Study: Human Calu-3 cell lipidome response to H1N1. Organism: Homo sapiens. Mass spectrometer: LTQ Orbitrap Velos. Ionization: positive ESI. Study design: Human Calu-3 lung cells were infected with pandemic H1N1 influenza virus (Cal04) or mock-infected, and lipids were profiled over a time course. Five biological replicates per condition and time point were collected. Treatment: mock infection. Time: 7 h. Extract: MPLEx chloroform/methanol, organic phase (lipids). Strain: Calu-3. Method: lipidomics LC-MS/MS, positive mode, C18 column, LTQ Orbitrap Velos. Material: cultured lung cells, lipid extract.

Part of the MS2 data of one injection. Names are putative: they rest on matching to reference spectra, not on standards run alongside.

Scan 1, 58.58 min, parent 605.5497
Intense [above 33% of base peak]: 95.0856 [C7H11+] / 97.1013 [C7H13+] / 109.1012 [C8H13+] / 121.1012 [C9H13+] / 135.1167 [C10H15+] | Moderate [8-33%]: 93.0700 [C7H9+] / 107.0855 [C8H11+] / 111.1168 [C8H15+] / 123.1168 [C9H15+] / 137.1324 [C10H17+] / 149.1323 [C11H17+] / 265.2525 [C18H33O+] / 605.5490 [C39H73O4+ precursor] | Faint [below 8%]: 151.1482 [C11H19+] / 153.1273 [C10H17O+] / 163.1473 [C12H19+] / 165.1629 [C12H21+] / 247.2415 [C18H31+]
ID: Likely formula C39H74O5 ([M+H-H2O]+, ion C39H73O4+). Class: Glycerolipids. (p = 0.95)

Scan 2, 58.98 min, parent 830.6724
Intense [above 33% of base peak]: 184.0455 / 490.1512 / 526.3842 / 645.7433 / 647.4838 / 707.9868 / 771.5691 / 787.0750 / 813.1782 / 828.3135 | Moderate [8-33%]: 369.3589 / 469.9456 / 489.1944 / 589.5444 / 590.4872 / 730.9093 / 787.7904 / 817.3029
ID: Not annotated.

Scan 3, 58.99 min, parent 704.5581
Intense [above 33% of base peak]: 313.2733 [C19H37O3+] | Moderate [8-33%]: 95.0856 [C7H11+] / 184.0730 [C5H15NO4P+] / 257.2473 [C16H33O2+] / 294.3153 [C20H40N+] / 392.2922 [C20H43NO4P+] | Faint [below 8%]: 97.1013 [C7H13+] / 103.0754 / 109.1012 [C8H13+] / 111.1168 [C8H15+] / 123.1167 [C9H15+] / 137.1324 [C10H17+] / 185.0766 / 239.2365 [C16H31O+] / 266.2838 / 312.3256 [C20H42NO+] / 341.3047 [C21H41O3+]
ID: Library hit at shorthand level: PE O-34:1 | C39H78NO7P | [M+H]+. Sum composition; the individual chains are not resolved. Class: ether phosphatidylethanolamine.

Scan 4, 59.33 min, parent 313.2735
Intense [above 33% of base peak]: 313.2733 [C19H37O3+ precursor] | Moderate [8-33%]: 95.0856 [C7H11+] / 109.1012 [C8H13+] / 257.2473 [C16H33O2+ (loss of C3H4O)] | Faint [below 8%]: 97.1012 [C7H13+] / 103.0754 [C5H11O2+] / 111.1169 [C8H15+] / 117.0912 [C6H13O2+] / 123.1168 [C9H15+] / 137.1324 [C10H17+] / 139.1117 [C9H15O+] / 151.1479 [C11H19+] / 165.1638 [C12H21+] / 221.2252 [C16H29+ (loss of C3H8O3)] / 239.2365 [C16H31O+ (loss of C3H6O2)]
ID: Ion formula C19H37O3+; adduct and structure open. Class: Glycerolipids. (p = 1.00)

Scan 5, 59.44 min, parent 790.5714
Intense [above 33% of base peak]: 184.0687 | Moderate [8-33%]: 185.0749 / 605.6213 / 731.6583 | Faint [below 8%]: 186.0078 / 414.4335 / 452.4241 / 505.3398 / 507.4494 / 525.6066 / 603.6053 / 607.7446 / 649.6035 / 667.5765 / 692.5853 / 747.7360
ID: Unknown.

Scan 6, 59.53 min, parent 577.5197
Intense [above 33% of base peak]: 95.0856 [C7H11+] / 97.1013 [C7H13+] / 109.1012 [C8H13+] | Moderate [8-33%]: 93.0700 [C7H9+] / 107.0856 [C8H11+] / 111.1168 [C8H15+] / 121.1011 [C9H13+] / 123.1168 [C9H15+] / 135.1168 [C10H15+] / 137.1324 [C10H17+] / 149.1323 [C11H17+] | Faint [below 8%]: 97.0650 / 151.1479 [C11H19+] / 163.1481 [C12H19+] / 165.1637 / 247.2421 [C18H31+] / 265.2522 [C18H33O+] / 577.5179 [C37H69O4+ precursor]
ID: Ion formula C37H69O4+; adduct and structure open. Class: Glycerolipids. (p = 1.00)

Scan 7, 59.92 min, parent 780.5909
Intense [above 33% of base peak]: 361.2730 [C23H37O3+] / 389.3043 [C25H41O3+] / 420.3235 [C22H47NO4P+] | Moderate [8-33%]: 91.0544 [C7H7+] / 93.0696 [C7H9+] / 95.0856 [C7H11+] / 107.0854 [C8H11+] / 119.0855 [C9H11+] / 129.0548 [C6H9O3+] / 131.0857 [C10H11+] / 133.1010 [C10H13+] / 146.9816 / 184.0728 [C5H15NO4P+] / 203.1793 [C15H23+] / 269.2275 [C20H29+] / 294.3153 [C20H40N+] / 322.3462 [C22H44N+] / 392.2917 [C20H43NO4P+]
ID: Ion formula C45H83NO7P+; adduct and structure open. Class: Glycerophospholipids. (p = 1.00)

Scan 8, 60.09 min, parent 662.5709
Intense [above 33% of base peak]: 341.3042 [C21H41O3+] | Moderate [8-33%]: 95.0853 [C7H11+] / 109.1012 [C8H13+] / 133.1015 [C10H13+] / 203.1793 [C15H23+] / 269.2257 [C20H29+] / 287.2359 [C20H31O+] / 361.2690 | Faint [below 8%]: 117.0692 / 119.0860 [C9H11+] / 232.8568 / 285.2809 / 293.3157 / 298.2856 / 354.7788 / 437.8436 / 521.0626 / 570.9129
ID: [M+NH4]+ of C41H72O5. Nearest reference: DG 18:0_20:4; the fit is partial. Chain lengths come from the fragments; sn-positions and double-bond positions are open. Class: diacylglycerol.

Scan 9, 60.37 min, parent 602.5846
Intense [above 33% of base peak]: 236.2370 [C16H30N+] | Moderate [8-33%]: 224.2370 [C15H30N+] / 254.2474 [C16H32NO+] / 264.2681 [C18H34N+] | Faint [below 8%]: 95.0856 / 109.1014 / 121.1013 / 135.1166 / 250.2516 / 252.2684 / 282.2787 [C18H36NO+] / 572.5739 / 584.5759 [C40H74NO+ (loss of H2O)] / 602.5768
ID: Fragments are those of a ceramide. Mass fits Cer 40:2;O2, C40H77NO3, as [M+H-H2O]+.

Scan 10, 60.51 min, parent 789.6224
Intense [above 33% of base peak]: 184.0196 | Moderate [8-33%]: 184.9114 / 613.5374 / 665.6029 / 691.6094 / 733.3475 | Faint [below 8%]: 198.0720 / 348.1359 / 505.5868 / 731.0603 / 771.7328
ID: Not annotated.

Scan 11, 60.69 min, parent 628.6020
Intense [above 33% of base peak]: 262.2528 [C18H32N+] / 264.2682 [C18H34N+] | Moderate [8-33%]: 250.2527 [C17H32N+] / 280.2633 [C18H34NO+] / 282.2789 [C18H36NO+] | Faint [below 8%]: 95.0856 / 109.1013 / 121.1011 / 252.2682 [C17H34N+] / 610.5903 / 628.5959 [C42H78NO2+ precursor]
ID: Cer 42:3;O2, C42H79NO3, [M+H-H2O]+; ceramide by its class-specific fragments.

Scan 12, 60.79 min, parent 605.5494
Intense [above 33% of base peak]: 95.0857 [C7H11+] / 97.1013 [C7H13+] / 109.1013 [C8H13+] / 121.1012 [C9H13+] | Moderate [8-33%]: 93.0700 [C7H9+] / 107.0856 [C8H11+] / 111.1169 [C8H15+] / 123.1169 [C9H15+] / 135.1168 [C10H15+] / 137.1324 [C10H17+] / 149.1324 [C11H17+] / 263.2563 / 605.5485 [C39H73O4+ precursor] | Faint [below 8%]: 151.1485 [C11H19+] / 163.1471 [C12H19+] / 165.1637 [C12H21+] / 262.2525 / 264.2593
ID: Likely formula C39H74O5 ([M+H-H2O]+, ion C39H73O4+). Class: Glycerolipids. (p = 0.92)

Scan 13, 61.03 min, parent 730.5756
Intense [above 33% of base peak]: 339.2892 [C21H39O3+] | Moderate [8-33%]: 184.0731 [C5H15NO4P+] / 367.3205 [C23H43O3+] / 392.2924 [C20H43NO4P+] | Faint [below 8%]: 95.0856 / 97.1012 / 109.1012 / 111.1169 / 121.1012 / 123.1170 / 135.1168 / 149.1323 / 247.2419 / 265.2524 / 266.2840 / 294.3156 [C20H40N+] / 364.2609 [C18H39NO4P+]
ID: Ion formula C41H81NO7P+; adduct and structure open. Class: Glycerophospholipids. (p = 0.99)

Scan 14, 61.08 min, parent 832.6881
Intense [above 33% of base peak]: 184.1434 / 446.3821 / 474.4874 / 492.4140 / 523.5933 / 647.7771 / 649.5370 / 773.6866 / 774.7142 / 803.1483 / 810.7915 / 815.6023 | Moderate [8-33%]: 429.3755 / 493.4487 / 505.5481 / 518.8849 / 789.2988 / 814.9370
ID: No annotation.

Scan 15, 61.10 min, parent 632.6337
Intense [above 33% of base peak]: 264.2682 [C18H34N+] | Moderate [8-33%]: 252.2682 [C17H34N+] / 282.2788 [C18H36NO+] | Faint [below 8%]: 95.0856 / 121.1012 / 368.3884 / 614.6212 / 632.6334 [C42H82NO2+ precursor]
ID: Lipid: Cer 18:1;O2/24:0 (C42H83NO3, [M+H-H2O]+).

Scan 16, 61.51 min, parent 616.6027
Intense [above 33% of base peak]: 250.2528 [C17H32N+] / 264.2682 [C18H34N+] | Moderate [8-33%]: 252.2683 [C17H34N+] / 282.2788 [C18H36NO+] | Faint [below 8%]: 95.0856 / 109.1012 / 121.1013 / 135.1169 / 238.2527 [C16H32N+] / 268.2634 [C17H34NO+] / 598.5922
ID: [M+H-H2O]+ of Cer 41:2;O2, C41H79NO3 (rule-based lipid annotation).

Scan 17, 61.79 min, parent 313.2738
Intense [above 33% of base peak]: 95.0856 [C7H11+] / 109.1012 [C8H13+] / 313.2734 [C19H37O3+ precursor] | Moderate [8-33%]: 97.1013 [C7H13+] / 103.0755 [C5H11O2+] / 123.1169 [C9H15+] / 239.2368 [C16H31O+ (loss of C3H6O2)] / 257.2473 [C16H33O2+ (loss of C3H4O)] | Faint [below 8%]: 93.0699 / 101.0595 [C5H9O2+] / 111.0436 / 111.1168 [C8H15+] / 117.0910 [C6H13O2+] / 121.1006 [C9H13+] / 135.1169 [C10H15+] / 137.1324 [C10H17+] / 145.1224 / 221.2260
ID: Ion formula C19H37O3+; adduct and structure open. Class: Glycerolipids. (p = 1.00)

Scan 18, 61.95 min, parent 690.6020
Intense [above 33% of base peak]: 184.0730 [C9H12O4+•] / 341.3051 [C21H41O3+] / 389.3046 [C25H41O3+] | Moderate [8-33%]: 95.0855 [C7H11+] / 109.1014 [C8H13+] / 121.1011 [C9H13+] / 203.1790 [C15H23+] / 297.2570 [C22H33+] / 315.2683 [C22H35O+] | Faint [below 8%]: 91.0543 [C7H7+] / 105.0698 [C8H9+] / 123.1174 [C9H15+] / 133.1007 [C10H13+] / 135.1172 [C10H15+] / 175.1482 [C13H19+] / 217.1935 / 285.2751 / 655.5573
ID: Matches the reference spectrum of DG 18:0_22:4: C43H76O5, ion [M+NH4]+. (diacylglycerol)

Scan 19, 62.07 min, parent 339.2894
Intense [above 33% of base peak]: 339.2889 [C21H39O3+ precursor] | Moderate [8-33%]: 95.0856 [C7H11+] / 97.1013 [C7H13+] / 109.1012 [C8H13+] / 121.1011 [C9H13+] / 135.1167 [C10H15+] | Faint [below 8%]: 93.0699 [C7H9+] / 97.0649 [C6H9O+] / 107.0856 [C8H11+] / 111.0805 [C7H11O+] / 111.1169 [C8H15+] / 123.1169 [C9H15+] / 139.1114 [C9H15O+] / 149.1322 [C11H17+] / 153.1270 [C10H17O+] / 163.1481 [C12H19+] / 247.2418 [C18H31+ (loss of C3H8O3)] / 265.2523 [C18H33O+ (loss of C3H6O2)]
ID: Lipid MG 18:1 (C21H40O4, [M+H-H2O]+), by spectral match. Double-bond position and branching are not determined. (monoacylglycerol)

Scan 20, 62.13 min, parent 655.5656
Intense [above 33% of base peak]: 293.2260 [C22H29+] / 311.2365 [C22H31O+] / 655.5638 [C43H75O4+ precursor] | Moderate [8-33%]: 213.1632 [C16H21+] / 227.1791 [C17H23+] / 269.2256 [C20H29+] / 283.2417 [C21H31+] / 385.2733 [C25H37O3+] | Faint [below 8%]: 159.1165 [C12H15+] / 161.1323 [C12H17+] / 173.1314 / 175.1476 [C13H19+] / 185.1319 [C14H17+] / 187.1473 [C14H19+] / 199.1477 [C15H19+] / 211.1473 [C16H19+] / 215.1788 [C16H23+] / 329.2469 [C22H33O2+]
ID: Ion formula C43H75O4+; adduct and structure open. Class: Glycerolipids. (p = 0.99)

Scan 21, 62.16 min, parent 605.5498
Intense [above 33% of base peak]: 95.0857 [C7H11+] / 109.1013 [C8H13+] / 605.5491 [C39H73O4+ precursor] | Moderate [8-33%]: 97.1013 [C7H13+] / 111.1168 [C8H15+] / 121.1012 [C9H13+] / 123.1169 [C9H15+] / 135.1168 [C10H15+] / 239.2368 [C16H31O+] / 293.2836 [C20H37O+] | Faint [below 8%]: 93.0699 [C7H9+] / 107.0857 [C8H11+] / 125.1324 [C9H17+] / 137.1325 [C10H17+] / 149.1325 [C11H17+] / 163.1479 [C12H19+] / 265.2520 [C18H33O+] / 275.2729 [C20H35+]
ID: Likely formula C39H74O5 ([M+H-H2O]+, ion C39H73O4+). Class: Glycerolipids. (p = 0.93)

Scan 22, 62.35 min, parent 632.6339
Intense [above 33% of base peak]: 264.2680 [C18H34N+] / 265.2715 | Moderate [8-33%]: 252.2681 [C17H34N+] / 253.2718 / 282.2786 [C18H36NO+] / 283.2821 | Faint [below 8%]: 95.0856 [C7H11+] / 97.1012 / 107.0858 / 109.1011 / 111.1168 / 121.1012 / 123.1165 / 135.1166 / 368.3892 / 369.3927 / 615.6243
ID: ceramide; Cer 18:1;O2/24:0; C42H83NO3; [M+H-H2O]+. Double-bond positions are not determined.

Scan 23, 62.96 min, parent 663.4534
Intense [above 33% of base peak]: 439.2026 [C26H32O4P+] / 495.2649 [C30H40O4P+] | Moderate [8-33%]: 551.3275 [C34H48O4P+] | Faint [below 8%]: 95.0856 / 109.1012 / 383.1404 [C22H24O4P+] / 607.3896 [C38H56O4P+ (loss of C4H8)] / 645.6337
ID: [M+H]+, C42H63O4P, CC(C)(C)c1ccc(OP(=O)(Oc2ccc(C(C)(C)C)cc2C(C)(C)C)Oc2ccc(C(C)(C)C)cc2C(C)(C)C)c(C(C)(C)C)c1, Tris(2,4-di-tert-butylphenyl)phosphate [level 2] Regioisomers cannot be ruled out by MS2.

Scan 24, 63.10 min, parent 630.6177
Intense [above 33% of base peak]: 262.2527 [C18H32N+] / 263.2562 / 264.2682 [C18H34N+] / 265.2716 | Moderate [8-33%]: 95.0856 [C7H11+] / 250.2529 [C17H32N+] / 252.2683 [C17H34N+] / 280.2631 [C18H34NO+] / 281.2669 / 282.2787 [C18H36NO+] / 283.2824 | Faint [below 8%]: 97.1013 / 109.1012 [C8H13+] / 121.1011 [C9H13+] / 135.1168 / 251.2562 / 253.2716 / 613.6108
ID: [M+H-H2O]+ of Cer 42:2;O2, C42H81NO3 (rule-based lipid annotation). Only the total of carbons and double bonds is known.

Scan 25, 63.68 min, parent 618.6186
Intense [above 33% of base peak]: 264.2682 [C18H34N+] | Moderate [8-33%]: 252.2683 [C17H34N+] / 282.2787 [C18H36NO+] | Faint [below 8%]: 250.2524 / 278.2840 [C19H36N+] / 296.2950 / 354.3727 / 600.6080 / 618.6163 [C41H80NO2+ precursor]
ID: Ion formula C41H80NO2+; adduct and structure open. Class: Sphingolipids. (p = 1.00)

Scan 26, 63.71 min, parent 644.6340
Intense [above 33% of base peak]: 264.2683 [C18H34N+] / 278.2842 [C19H36N+] | Moderate [8-33%]: 252.2685 [C17H34N+] / 282.2789 [C18H36NO+] | Faint [below 8%]: 93.0699 / 95.0857 / 109.1013 / 121.1012 / 135.1166 / 250.2527 / 266.2840 [C18H36N+] / 292.2995 / 296.2949 [C19H38NO+] / 626.6258
ID: Level 3: Cer 43:2;O2 | C43H83NO3 | [M+H-H2O]+.

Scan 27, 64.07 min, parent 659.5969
Intense [above 33% of base peak]: 203.1791 [C15H23+] / 315.2677 [C22H35O+] | Moderate [8-33%]: 119.0855 [C9H11+] / 121.1011 [C9H13+] / 133.1010 [C10H13+] / 189.1635 [C14H21+] / 217.1945 [C16H25+] / 297.2571 [C22H33+] / 333.2783 [C22H37O2+] / 389.3046 [C25H41O3+] / 659.5938 [C43H79O4+ precursor] | Faint [below 8%]: 95.0855 [C7H11+] / 109.1012 [C8H13+] / 135.1168 [C10H15+] / 147.1167 [C11H15+] / 231.2107 [C17H27+] / 391.3196 [C25H43O3+] / 567.5496 [C40H71O+ (loss of C3H8O3)]
ID: Ion formula C43H79O4+; adduct and structure open. Class: Glycerolipids. (p = 1.00)

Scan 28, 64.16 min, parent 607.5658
Intense [above 33% of base peak]: 95.0856 [C7H11+] / 607.5646 [C39H75O4+ precursor] | Moderate [8-33%]: 97.1012 [C7H13+] / 109.1012 [C8H13+] / 111.1168 [C8H15+] / 123.1167 [C9H15+] / 137.1324 [C10H17+] / 267.2677 [C18H35O+] | Faint [below 8%]: 99.0802 / 99.1169 / 125.1323 [C9H17+] / 151.1479 [C11H19+] / 165.1629 [C12H21+] / 179.1793 / 193.1942 / 239.2360 / 249.2574 [C18H33+] / 495.2643
ID: Ion formula C39H75O4+; adduct and structure open. Class: Glycerolipids. (p = 1.00)

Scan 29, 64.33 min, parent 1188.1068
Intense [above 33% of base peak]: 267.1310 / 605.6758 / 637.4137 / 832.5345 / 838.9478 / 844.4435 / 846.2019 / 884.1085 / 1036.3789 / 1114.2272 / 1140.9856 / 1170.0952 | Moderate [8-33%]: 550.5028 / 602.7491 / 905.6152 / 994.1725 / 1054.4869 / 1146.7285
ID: Unknown.
